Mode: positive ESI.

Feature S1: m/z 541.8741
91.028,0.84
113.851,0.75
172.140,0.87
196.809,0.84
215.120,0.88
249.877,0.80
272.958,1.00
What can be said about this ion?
Unknown. Elutes at 17.1 min.

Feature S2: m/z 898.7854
93.070,0.03
95.085,0.09 = C7H11+
109.101,0.05 = C8H13+
121.101,0.04 = C9H13+
123.117,0.03
135.117,0.03
263.237,0.06 = C18H31O+
319.264,0.04
599.505,0.76 = C39H67O4+
601.520,1.00 = C39H69O4+
603.536,0.13
625.521,0.05
863.750,0.03
881.761,0.12 = C57H101O6+ loss of NH3
Best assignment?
Lipid: TG 54:5 (C57H100O6, [M+NH4]+). Elutes at 17.1 min.

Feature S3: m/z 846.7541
95.085,0.06 = C7H11+
109.101,0.04
263.236,0.05 = C18H31O+
313.274,0.06 = C19H37O3+
333.327,0.04
409.297,0.04
518.251,0.03
528.458,0.04
547.472,0.25 = C35H63O4+
549.487,0.78 = C35H65O4+
551.503,0.16 = C35H67O4+
573.487,1.00 = C37H65O4+
575.503,0.79 = C37H67O4+
601.518,0.29 = C39H69O4+
Annotation?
Level 3: TG 50:3 | C53H96O6 | [M+NH4]+. Elutes at 17.1 min.

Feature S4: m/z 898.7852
95.085,0.11 = C7H11+
109.101,0.04 = C8H13+
121.101,0.06 = C9H13+
123.117,0.04
135.117,0.04 = C10H15+
263.237,0.04 = C18H31O+
339.289,0.04
575.506,0.06
597.490,0.04
599.504,0.75 = C39H67O4+
601.520,1.00 = C39H69O4+
603.535,0.16 = C39H71O4+
625.520,0.06 = C41H69O4+
881.762,0.12
Annotation?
triacylglycerol; TG 54:5; C57H100O6; [M+NH4]+. Elutes at 17.2 min.

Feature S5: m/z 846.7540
95.086,0.07 = C7H11+
135.117,0.05 = C10H15+
183.932,0.05
261.222,0.05 = C18H29O+
319.712,0.05
547.472,0.28 = C35H63O4+
549.487,0.65 = C35H65O4+
551.503,0.15 = C35H67O4+
573.440,0.07
573.488,1.00 = C37H65O4+
575.503,0.78 = C37H67O4+
601.518,0.26 = C39H69O4+
635.917,0.06
675.757,0.05
Identity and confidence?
Level 3: TG 50:3 | C53H96O6 | [M+NH4]+. Elutes at 17.2 min.

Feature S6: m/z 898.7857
95.085,0.07 = C7H11+
121.101,0.04
135.117,0.03
261.221,0.03
263.237,0.05 = C18H31O+
337.274,0.03
339.290,0.03
575.504,0.05 = C37H67O4+
597.487,0.04
599.504,0.78 = C39H67O4+
601.520,1.00 = C39H69O4+
603.536,0.18 = C39H71O4+
625.519,0.05 = C41H69O4+
881.761,0.13
Best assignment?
triacylglycerol; TG 54:5; C57H100O6; [M+NH4]+. Elutes at 17.2 min.

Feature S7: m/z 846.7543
95.085,0.17 = C7H11+
490.590,0.18
532.764,0.16
547.471,0.28 = C35H63O4+
548.474,0.27
549.488,0.25 = C35H65O4+
550.492,0.70
573.489,0.42 = C37H65O4+
574.491,1.00
575.505,0.30
576.507,0.80
602.248,0.17
602.526,0.23 = C39H70O4+•
784.705,0.17
Which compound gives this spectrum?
triacylglycerol; TG 50:3; C53H96O6; [M+NH4]+. Elutes at 17.2 min.

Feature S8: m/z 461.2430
70.065,0.39 = C4H8N+
117.902,0.04
146.163,0.04
157.097,0.09 = C7H13N2O2+
170.165,0.04
174.092,0.04 = C11H12NO+
195.003,0.04
196.238,0.05
205.101,0.08
219.186,0.04
229.155,1.00 = C11H21N2O3+
377.949,0.04
387.350,0.04
What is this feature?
Likely formula C20H36N4O6S ([M+H]+, ion C20H37N4O6S+). Likely class: Carboxylic acids and derivatives. Elutes at 17.2 min.
Ranked candidates for C20H36N4O6S [M+H]+: CSCCC(NC(=O)C(N)C(C)O)C(=O)N1CCCC1C(=O)NC(CC(C)C)C(=O)O (in silico): 6%; CCC(C)C(NC(=O)C1CCCN1C(=O)C(CCSC)NC(=O)C(N)C(C)O)C(=O)O (in silico): 5%; none of these: 89%

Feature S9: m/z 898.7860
93.070,0.04 = C7H9+
95.085,0.09 = C7H11+
109.101,0.05 = C8H13+
121.101,0.05 = C9H13+
135.117,0.04
263.237,0.06 = C18H31O+
575.504,0.05 = C37H67O4+
597.488,0.05 = C39H65O4+
599.505,0.69
601.465,0.03
601.520,1.00 = C39H69O4+
603.536,0.15
625.520,0.04
881.761,0.12
Best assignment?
triacylglycerol; TG 54:5; C57H100O6; [M+NH4]+. Only the total of carbons and double bonds is known. Elutes at 17.3 min.

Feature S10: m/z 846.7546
95.085,0.16 = C7H11+
353.114,0.15
453.887,0.14
460.324,0.13
548.476,0.24
549.489,0.41 = C35H65O4+
550.491,0.71
573.487,0.47 = C37H65O4+
574.491,1.00
575.505,0.22
576.506,0.65
602.523,0.23
720.608,0.14
830.728,0.15
What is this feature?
Level 3: TG 50:3 | C53H96O6 | [M+NH4]+. Sum composition; the individual chains are not resolved. Elutes at 17.3 min.

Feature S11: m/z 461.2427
70.065,0.36 = C4H8N+
125.827,0.04
157.097,0.16 = C7H13N2O2+
205.100,0.06
229.154,1.00 = C11H21N2O3+
345.927,0.05
418.845,0.04
Which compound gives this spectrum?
Likely formula C20H36N4O6S ([M+H]+, ion C20H37N4O6S+). Likely class: Carboxylic acids and derivatives. Elutes at 17.3 min.
Ranked candidates for C20H36N4O6S [M+H]+: CSCCC(NC(=O)C(N)C(C)O)C(=O)N1CCCC1C(=O)NC(CC(C)C)C(=O)O (in silico): 6%; CCC(C)C(NC(=O)C1CCCN1C(=O)C(CCSC)NC(=O)C(N)C(C)O)C(=O)O (in silico): 5%; none of these: 89%

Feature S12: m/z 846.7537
95.085,0.09 = C7H11+
109.101,0.07 = C8H13+
202.071,0.06 = C8H12NO5+
259.778,0.06
470.797,0.08
482.284,0.07
493.477,0.06
547.472,0.39 = C35H63O4+
549.487,0.77 = C35H65O4+
551.504,0.09 = C35H67O4+
573.487,1.00 = C37H65O4+
575.503,0.85 = C37H67O4+
601.519,0.32 = C39H69O4+
694.235,0.07
Identity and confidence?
Level 3: TG 50:3 | C53H96O6 | [M+NH4]+. Elutes at 17.3 min.

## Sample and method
Acquired on: Orbitrap Fusion Lumos
Preparation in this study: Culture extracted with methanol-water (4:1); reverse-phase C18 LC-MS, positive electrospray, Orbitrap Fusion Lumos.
Run type: medium control
Extract: methanol-water (4:1)
Method: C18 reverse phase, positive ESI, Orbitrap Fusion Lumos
Material: culture
Treatment: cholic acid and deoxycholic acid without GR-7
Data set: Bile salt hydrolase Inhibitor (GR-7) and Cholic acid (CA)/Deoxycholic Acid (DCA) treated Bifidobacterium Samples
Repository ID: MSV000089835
